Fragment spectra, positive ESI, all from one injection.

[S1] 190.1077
(84.0449,12) "C4H6NO+"
(84.0813,18) "C5H10N+"
(90.0554,14) "C3H8NO2+"
(98.0968,10) "C6H12N+ loss of C2H4O4"
(100.0397,14) "C4H6NO2+ loss of C4H10O2"
(101.0601,45) "C5H9O2+ loss of C3H7NO2"
(126.0914,100) "C7H12NO+ loss of CH2O2 + H2O"
(127.0949,11)
(128.0706,27) "C6H10NO2+ loss of C2H6O2"
(144.0655,12) "C6H10NO3+ loss of C2H6O"
(144.1019,37) "C7H14NO2+ loss of CH2O2"
(146.0811,31) "C6H12NO3+ loss of C2H4O"
(156.0654,23) "C7H10NO3+ loss of CH6O"
(190.1073,39) "C8H16NO4+ precursor"
Call: Composition C8H16NO4+; not identified further. Likely class: Carboxylic acids and derivatives. RT 0.4 min.

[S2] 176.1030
(113.0712,67) "C5H9N2O+ loss of CH5NO2"
(114.0551,13) "C5H8NO2+ loss of CH6N2O"
(114.0917,6)
(115.0869,18) "C5H11N2O+ loss of CH3NO2"
(116.0708,19) "C5H10NO2+ loss of CH4N2O"
(119.0493,20)
(128.9508,15)
(133.0760,8)
(135.9453,5)
(146.9613,9)
(153.9370,5)
(153.9557,4)
(159.0764,100) "C6H11N2O3+ loss of NH3"
(160.0799,7)
Call: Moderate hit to Citrulline, NC(=O)NCCCC(N)C(=O)O; C6H13N3O3 as [M+H]+. The formula is firmer than the structure. Compound class: Carboxylic acids and derivatives. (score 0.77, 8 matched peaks). RT 0.9 min.

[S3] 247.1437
(85.0289,45) "C4H5O2+"
(111.0455,4) "C6H7O2+"
(114.0929,6) "C6H12NO+"
(118.0667,4) "C8H8N+"
(144.0812,7) "C10H10N+"
(146.0600,44) "C9H8NO+"
(187.0964,11)
(188.0705,100) "C11H10NO2+ loss of C3H9N"
(189.0740,15)
(247.1469,6) "C14H19N2O2+ precursor"
Call: Composition C14H19N2O2+; not identified further. RT 1.4 min.

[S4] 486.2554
(84.0458,22) "C4H6NO+"
(102.0565,12) "C4H8NO2+"
(102.0918,36) "C5H12NO+"
(129.0659,29) "C5H9N2O2+"
(147.0772,5) "C5H11N2O3+"
(229.1546,100) "C11H21N2O3+"
(230.1579,14)
(240.1015,9) "C15H14NO2+"
(258.1126,9) "C15H16NO3+"
Call: Composition C21H36N5O8+; not identified further. RT 1.5 min.

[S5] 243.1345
(84.0449,59) "C4H6NO+"
(86.0969,100) "C5H12N+"
(111.0455,7) "C6H7O2+"
(114.0916,50) "C6H12NO+"
(129.0664,7) "C5H9N2O2+"
(132.1019,59) "C6H14NO2+"
(141.0662,6) "C6H9N2O2+"
(155.0702,13)
(158.1176,11) "C8H16NO2+ loss of C3H3NO2"
(197.1282,51) "C10H17N2O2+ loss of CH2O2"
(198.1317,6)
(203.0256,5)
(217.0382,15)
(235.0526,9)
Call: Composition C11H19N2O4+; not identified further. RT 2.0 min.
Chance of each structure: 0.22 Pyroglutamylleucine, CC(C)CC(NC(=O)C1CCC(=O)N1)C(=O)O as [M+H]+; 0.11 CC(C)CC1NC(=O)C(CCC(=O)O)NC1=O as [M+H]+; 0.06 Glu-Leu, CC(C)CC(NC(=O)C(N)CCC(=O)O)C(=O)O as [M+H-H2O]+; 0.04 PyroglutamylIsoleucine, CCC(C)C(NC(=O)C1CCC(=O)N1)C(=O)O as [M+H]+; 0.57 something else

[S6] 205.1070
(83.0497,25) "C5H7O+"
(97.0652,11) "C6H9O+"
(101.0600,10) "C5H9O2+"
(111.0443,100) "C6H7O2+ loss of C3H10O3"
(112.0476,9)
(115.0756,86) "C6H11O2+ loss of C3H6O3"
(116.0789,7)
(129.0547,65) "C6H9O3+ loss of C3H8O2"
(143.0702,29) "C7H11O3+ loss of C2H6O2"
(155.0702,56)
(161.0807,25) "C7H13O4+ loss of C2H4O"
(173.0808,51)
(187.0964,58) "C9H15O4+ loss of H2O"
(188.0998,8)
Call: Likely formula C9H16O5 ([M+H]+, ion C9H17O5+). RT 2.3 min.
Chance of each structure for C9H16O5 [M+H]+: 0.07 COC(=O)CCCCC(=O)OCCO (in silico); 0.04 O=C(O)CCCCCC(=O)OCCO (in silico); 0.89 something else

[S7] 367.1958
(83.0497,6) "C5H7O+"
(89.0602,21) "C4H9O2+"
(111.0444,24) "C6H7O2+"
(129.0547,8) "C6H9O3+"
(133.0860,5) "C6H13O3+"
(151.0965,19) "C6H15O4+"
(155.0702,100)
(156.0736,11)
(173.0808,68)
(174.0841,8)
(217.1069,41)
(218.1103,7)
(261.1331,76) "C12H21O6+"
(262.1366,15)
Call: Likely formula C16H30O9 ([M+H]+, ion C16H31O9+). RT 2.6 min.
Chance of each structure for C16H30O9 [M+H]+: 0.16 O=C(O)CCCCC(=O)OCCOCCOCCOCCOCCO; 0.06 O=C(CCCCC(=O)OCCOCCOCCO)OCCOCCO (in silico); 0.78 something else

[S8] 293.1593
(83.0497,7) "C5H7O+"
(89.0602,6) "C4H9O2+"
(111.0443,30) "C6H7O2+"
(115.0755,17) "C6H11O2+"
(129.0547,13) "C6H9O3+"
(133.0859,5) "C6H13O3+"
(143.0702,9) "C7H11O3+"
(155.0702,60)
(156.0736,7)
(161.0807,8) "C7H13O4+"
(173.0808,13)
(187.0964,100) "C9H15O4+"
(188.0997,12)
(261.1330,19) "C12H21O6+ loss of CH4O"
Call: Likely formula C13H24O7 ([M+H]+, ion C13H25O7+). RT 2.9 min.
Chance of each structure for C13H24O7 [M+H]+: 0.12 COC(=O)CCCCC(=O)OCCOCCOCCO (in silico); 0.88 something else

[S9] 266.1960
(85.0653,11) "C5H9O+"
(87.0446,24) "C4H7O2+"
(88.0762,10)
(89.0602,16) "C4H9O2+"
(103.0757,100) "C5H11O2+"
(111.0443,14) "C6H7O2+"
(123.0918,10)
(129.0910,17) "C7H13O2+"
(147.1015,15) "C7H15O3+"
(149.0708,12)
(161.0808,13)
(187.0963,10)
(193.0971,12)
(217.1069,17)
Call: Likely formula C12H24O5 ([M+NH4]+, ion C12H28NO5+). RT 2.9 min.

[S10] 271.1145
(83.0867,1) "C6H11+"
(89.0612,1) "C4H9O2+"
(99.0445,12) "C5H7O2+"
(111.0452,1) "C6H7O2+"
(123.0918,6)
(140.1069,2)
(149.0730,1)
(155.0702,2)
(163.0275,2)
(168.1406,1)
(186.2243,1)
(237.1633,1)
(271.1149,100) "C11H20NaO6+ precursor"
Call: Likely formula C11H20O6 ([M+Na]+, ion C11H20NaO6+). Another ion of the same compound would help confirm this. RT 3.2 min.

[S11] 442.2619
(89.0602,8) "C4H9O2+"
(111.0443,9) "C6H7O2+"
(133.0859,5) "C6H13O3+"
(155.0702,26)
(173.0807,6)
(187.0963,100) "C9H15O4+"
(188.0997,12)
Call: Likely formula C19H36O10 ([M+NH4]+, ion C19H40NO10+). RT 3.3 min.

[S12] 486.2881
(89.0601,11) "C4H9O2+"
(103.0756,6) "C5H11O2+"
(111.0442,9) "C6H7O2+"
(133.0858,8) "C6H13O3+"
(155.0701,29)
(173.0807,7)
(187.0963,100) "C9H15O4+"
(188.0996,11)
(217.1067,4)
Call: Likely formula C21H40O11 ([M+NH4]+, ion C21H44NO11+). RT 3.4 min.
Chance of each structure for C21H40O11 [M+NH4]+: 0.10 COC(=O)CCCCC(=O)OCCOCCOCCOCCOCCOCCOCCO (in silico); 0.90 something else

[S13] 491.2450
(149.0711,1)
(155.0701,1)
(163.0276,1)
(173.0809,1)
(181.0619,3)
(251.0799,2)
(252.0833,1)
(267.0986,10)
(273.0639,2)
(291.0751,1)
(331.1720,2) "C14H28NaO7+"
(361.1164,1)
(445.1401,1)
(491.2450,100) "C21H40NaO11+ precursor"
Call: Likely formula C21H40O11 ([M+Na]+, ion C21H40NaO11+). Another ion of the same compound would help confirm this. RT 3.4 min.

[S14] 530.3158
(89.0602,14) "C4H9O2+"
(111.0443,9) "C6H7O2+"
(133.0859,9) "C6H13O3+"
(155.0701,28)
(173.0807,6)
(187.0963,100) "C9H15O4+"
(188.0997,11)
Call: Likely formula C23H44O12 ([M+NH4]+, ion C23H48NO12+). RT 3.4 min.

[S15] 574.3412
(89.0602,18) "C4H9O2+"
(103.0757,5) "C5H11O2+"
(111.0443,10) "C6H7O2+"
(133.0859,12) "C6H13O3+"
(155.0701,29)
(173.0807,6)
(187.0963,100) "C9H15O4+"
(188.0997,11)
Call: Likely formula C25H48O13 ([M+NH4]+, ion C25H52NO13+). RT 3.5 min.

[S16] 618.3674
(87.0445,9) "C4H7O2+"
(89.0602,24) "C4H9O2+"
(103.0757,14) "C5H11O2+"
(111.0443,10) "C6H7O2+"
(129.0910,4) "C7H13O2+"
(133.0859,15) "C6H13O3+"
(147.1014,4) "C7H15O3+"
(155.0701,30)
(173.0807,6)
(177.1120,4) "C8H17O4+"
(187.0963,100) "C9H15O4+"
(188.0997,10)
(217.1068,6)
(251.1022,6)
Call: Likely formula C27H52O14 ([M+NH4]+, ion C27H56NO14+). RT 3.6 min.
Chance of each structure for C27H52O14 [M+NH4]+: 0.09 COC(=O)CCCCC(=O)OCCOCCOCCOCCOCCOCCOCCOCCOCCOCCO (in silico); 0.08 COCCOCCOCCOCCOCCOCCOCCOCCOCCOCCOC(=O)CCCCC(=O)O; 0.83 something else

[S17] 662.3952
(89.0602,23) "C4H9O2+"
(111.0443,10) "C6H7O2+"
(133.0859,15) "C6H13O3+"
(155.0702,32)
(173.0807,4)
(187.0963,100) "C9H15O4+"
(188.0997,10)
Call: Likely formula C29H56O15 ([M+NH4]+, ion C29H60NO15+). RT 3.6 min.
Chance of each structure for C29H56O15 [M+NH4]+: 0.17 COC(=O)CCCCC(=O)OCCOCCOCCOCCOCCOCCOCCOCCOCCOCCOCCO (in silico); 0.07 COCCOCCOCCOCCOCCOCCOCCOCCOCCOCCOCCOC(=O)CCCCC(=O)O; 0.76 something else

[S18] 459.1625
(89.0602,4) "C4H9O2+"
(103.0757,16) "C5H11O2+"
(123.0917,3)
(133.0862,3) "C6H13O3+"
(147.1015,6) "C7H15O3+"
(149.0710,7)
(150.0747,3)
(155.0723,3)
(173.0811,2)
(230.0803,2)
(273.0648,3)
(400.1687,2)
(415.1265,2)
(459.1624,100) "C19H32KO10+ precursor"
Call: Likely formula C19H32O10 ([M+K]+, ion C19H32KO10+). Likely class: Carboxylic acids and derivatives. Another ion of the same compound would help confirm this. RT 3.8 min.

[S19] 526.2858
(111.0443,38) "C6H7O2+"
(115.0755,15) "C6H11O2+"
(129.0546,13) "C6H9O3+"
(143.0701,17) "C7H11O3+"
(155.0701,95)
(156.0735,9)
(161.0807,19) "C7H13O4+"
(173.0807,39)
(187.0963,100) "C9H15O4+"
(188.0997,11)
(217.1068,44)
(249.1329,11) "C11H21O6+"
(261.1329,61) "C12H21O6+"
(262.1366,10)
Call: Likely formula C23H40O12 ([M+NH4]+, ion C23H44NO12+). Likely class: Carboxylic acids and derivatives. RT 4.0 min.

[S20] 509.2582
(83.0497,8) "C5H7O+"
(111.0443,37) "C6H7O2+"
(115.0756,13) "C6H11O2+"
(129.0547,9) "C6H9O3+"
(143.0702,14) "C7H11O3+"
(155.0702,100)
(156.0736,10)
(161.0807,9) "C7H13O4+"
(173.0808,34)
(187.0964,78) "C9H15O4+"
(188.0997,9)
(217.1069,23)
(261.1330,45) "C12H21O6+"
(262.1366,7)
Call: Likely formula C23H40O12 ([M+H]+, ion C23H41O12+). RT 4.0 min.
Chance of each structure for C23H40O12 [M+H]+: 0.07 COCCOC(=O)CCCCC(=O)OCCOCCOC(=O)CCCCC(=O)OCCOCCO (in silico); 0.03 COC(=O)CCCCC(=O)OCCOCCOC(=O)CCCCC(=O)OCCOCCOCCO (in silico); 0.90 something else

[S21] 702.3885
(89.0602,7) "C4H9O2+"
(111.0443,13) "C6H7O2+"
(129.0547,5) "C6H9O3+"
(133.0859,4) "C6H13O3+"
(155.0701,58)
(156.0735,5)
(173.0807,17)
(187.0963,100) "C9H15O4+"
(188.0997,10)
(217.1068,12)
(261.1330,22) "C12H21O6+"
Call: Likely formula C31H56O16 ([M+NH4]+, ion C31H60NO16+). RT 4.1 min.

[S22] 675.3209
(87.0454,6) "C4H7O2+"
(89.0602,15) "C4H9O2+"
(103.0768,9) "C5H11O2+"
(111.0456,3) "C6H7O2+"
(133.0877,8)
(149.0709,12)
(155.0703,12)
(173.0834,7)
(187.0967,5) "C9H15O4+"
(193.1004,3)
(217.1067,7)
(219.0766,4)
(261.1371,4)
(675.3204,100) "C30H52NaO15+ precursor"
Call: Composition C30H52NaO15+; not identified further. Another ion of the same compound would help confirm this. RT 4.4 min.

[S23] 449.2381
(83.0496,9) "C5H7O+"
(111.0443,56) "C6H7O2+"
(115.0755,14) "C6H11O2+"
(129.0546,17) "C6H9O3+"
(143.0702,41) "C7H11O3+"
(155.0701,100)
(161.0806,28) "C7H13O4+"
(173.0807,39)
(187.0963,15) "C9H15O4+"
(215.1276,29) "C11H19O4+"
(217.1068,34)
(389.1796,11) "C18H29O9+ loss of C3H8O"
(433.2064,60) "C20H33O10+ loss of CH4"
(434.2095,9)
Call: Composition C21H37O10+; not identified further. Another ion of the same compound would help confirm this. RT 4.4 min.

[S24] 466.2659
(111.0442,99) "C6H7O2+"
(115.0755,31) "C6H11O2+"
(129.0546,34) "C6H9O3+"
(143.0702,100) "C7H11O3+"
(155.0701,69)
(161.0807,88) "C7H13O4+"
(173.0807,62)
(183.1014,14) "C10H15O3+"
(187.0963,45) "C9H15O4+"
(215.1276,92) "C11H19O4+"
(216.1310,14)
(217.1068,69)
(387.2007,20) "C19H31O8+ loss of C2H9NO2"
(417.2114,19) "C20H33O9+ loss of CH7NO"
Call: Likely formula C21H36O10 ([M+NH4]+, ion C21H40NO10+). Likely class: Carboxylic acids and derivatives. RT 4.4 min.

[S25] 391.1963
(83.0496,8) "C5H7O+"
(111.0442,41) "C6H7O2+"
(115.0755,22) "C6H11O2+"
(129.0546,8) "C6H9O3+"
(143.0701,16) "C7H11O3+"
(155.0701,46)
(156.0735,5)
(161.0806,7) "C7H13O4+"
(187.0962,100) "C9H15O4+"
(188.0996,13)
(217.1067,5)
Call: Likely formula C18H30O9 ([M+H]+, ion C18H31O9+). RT 4.5 min.
Chance of each structure for C18H30O9 [M+H]+: 0.16 COC(=O)CCCCC(=O)OCCOCCOC(=O)CCCCC(=O)OC (in silico); 0.08 CCCC(C(=O)OC)C(=O)OCCOCCOC(=O)C(CCC)C(=O)OC; 0.05 COC(=O)C(C(=O)OCCOCCOC(=O)C(C(=O)OC)C(C)C)C(C)C; 0.04 CCC(C)(C(=O)OC)C(=O)OCCOCCOC(=O)C(C)(CC)C(=O)OC; 0.67 something else

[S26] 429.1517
(89.0602,24) "C4H9O2+"
(103.0757,21) "C5H11O2+"
(133.0859,13) "C6H13O3+"
(147.1014,6) "C7H15O3+"
(155.0701,14)
(163.0277,6)
(214.0854,10)
(236.0804,100)
(273.0640,7)
(429.1517,61) "C18H30KO9+ precursor"
Call: Likely formula C18H30O9 ([M+K]+, ion C18H30KO9+). Another ion of the same compound would help confirm this. RT 4.6 min.

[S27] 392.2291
(83.0496,8) "C5H7O+"
(97.0651,6) "C6H9O+"
(111.0442,55) "C6H7O2+"
(115.0755,32) "C6H11O2+"
(129.0546,31) "C6H9O3+"
(143.0701,45) "C7H11O3+"
(149.0232,21) "C8H5O3+"
(155.0701,6)
(161.0806,57) "C7H13O4+"
(162.0840,6)
(183.1014,11) "C10H15O3+"
(187.0963,8) "C9H15O4+"
(215.1275,100) "C11H19O4+"
(216.1309,16)
Call: Likely formula C18H30O8 ([M+NH4]+, ion C18H34NO8+). RT 5.1 min.
Chance of each structure for C18H30O8 [M+NH4]+: 0.31 COC(=O)CCCCC(=O)OCCCCOC(=O)CCCCC(=O)OC; 0.69 something else

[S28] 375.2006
(83.0496,16) "C5H7O+"
(97.0651,12) "C6H9O+"
(111.0443,100) "C6H7O2+"
(112.0476,7)
(115.0755,62) "C6H11O2+"
(129.0546,60) "C6H9O3+"
(130.0579,6)
(143.0701,67) "C7H11O3+"
(144.0735,6)
(161.0807,82) "C7H13O4+"
(162.0839,7)
(183.1014,19) "C10H15O3+"
(215.1275,100) "C11H19O4+"
(216.1310,15)
Call: Likely formula C18H30O8 ([M+H]+, ion C18H31O8+). RT 5.2 min.
Chance of each structure for C18H30O8 [M+H]+: 0.16 COC(=O)CCCCC(=O)OCCCCOC(=O)CCCCC(=O)OC; 0.84 something else

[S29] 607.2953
(83.0496,10) "C5H7O+"
(111.0442,60) "C6H7O2+"
(115.0755,30) "C6H11O2+"
(129.0546,14) "C6H9O3+"
(143.0701,30) "C7H11O3+"
(155.0700,82)
(156.0734,8)
(161.0806,18) "C7H13O4+"
(173.0806,5)
(187.0962,100) "C9H15O4+"
(188.0996,11)
(217.1067,17)
(249.1327,7) "C11H21O6+"
(403.1956,16) "C19H31O9+"
Call: Likely formula C28H46O14 ([M+H]+, ion C28H47O14+). Likely class: Carboxylic acids and derivatives. RT 5.3 min.
Chance of each structure for C28H46O14 [M+H]+: 0.12 COC(=O)CCCCC(=O)OCCOCCOC(=O)CCCCC(=O)OCCOCCOC(=O)CCCCC(=O)OC (in silico); 0.88 something else

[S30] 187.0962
(83.0497,14) "C5H7O+"
(89.0238,5) "C3H5O3+ loss of C6H10O"
(99.0808,8) "C6H11O+ loss of C3H4O3"
(101.0601,7) "C5H9O2+ loss of C4H6O2"
(103.0393,5) "C4H7O3+ loss of C5H8O"
(111.0443,30) "C6H7O2+ loss of C3H8O2"
(115.0755,8) "C6H11O2+ loss of C3H4O2"
(127.0754,8) "C7H11O2+ loss of C2H4O2"
(129.0546,17) "C6H9O3+ loss of C3H6O"
(155.0701,100)
(156.0735,11)
(187.0963,66) "C9H15O4+ precursor"
Call: Composition C9H15O4+; not identified further. Possibly formed in the source. RT 5.3 min.

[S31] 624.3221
(83.0496,9) "C5H7O+"
(111.0442,54) "C6H7O2+"
(115.0755,26) "C6H11O2+"
(129.0546,15) "C6H9O3+"
(143.0701,33) "C7H11O3+"
(155.0701,76)
(161.0806,26) "C7H13O4+"
(173.0806,11)
(187.0963,100) "C9H15O4+"
(188.0996,11)
(208.1015,9)
(217.1067,25)
(249.1329,14) "C11H21O6+"
(403.1957,20) "C19H31O9+"
Call: Likely formula C28H46O14 ([M+NH4]+, ion C28H50NO14+). RT 5.4 min.

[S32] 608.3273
(83.0497,12) "C5H7O+"
(111.0443,73) "C6H7O2+"
(115.0755,34) "C6H11O2+"
(129.0547,40) "C6H9O3+"
(143.0702,50) "C7H11O3+"
(149.0708,13)
(155.0701,63)
(161.0807,65) "C7H13O4+"
(173.0807,14)
(183.1015,13) "C10H15O3+"
(187.0963,100) "C9H15O4+"
(215.1276,72) "C11H19O4+"
(217.1068,19)
(387.2010,23) "C19H31O8+"
Call: Likely formula C28H46O13 ([M+NH4]+, ion C28H50NO13+). RT 5.7 min.

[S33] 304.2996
(91.0547,52) "C7H7+"
(92.0580,4)
(212.2371,28) "C14H30N+ loss of C7H8"
(213.2406,5)
(304.2995,100) "C21H38N+ precursor"
Call: [M]+ of C21H38N: Benzododecinium, CCCCCCCCCCCC[N+](C)(C)Cc1ccccc1, or an isomer much like it. Likely class: Benzene and substituted derivatives. RT 6.0 min.
Chance of each structure for C21H38N [M]+: 0.96 Benzododecinium, CCCCCCCCCCCC[N+](C)(C)Cc1ccccc1; 0.04 something else

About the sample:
Species: Homo sapiens
MS platform: Q Exactive
Preparation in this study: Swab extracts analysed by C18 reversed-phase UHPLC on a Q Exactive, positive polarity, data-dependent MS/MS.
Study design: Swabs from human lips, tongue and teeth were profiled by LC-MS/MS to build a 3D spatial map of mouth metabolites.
Method: C18 RP-UHPLC, Q Exactive, positive mode
Material: mouth swab
Dataset: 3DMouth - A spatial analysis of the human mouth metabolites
Tags: Human, Swab, Mouth, Teeth
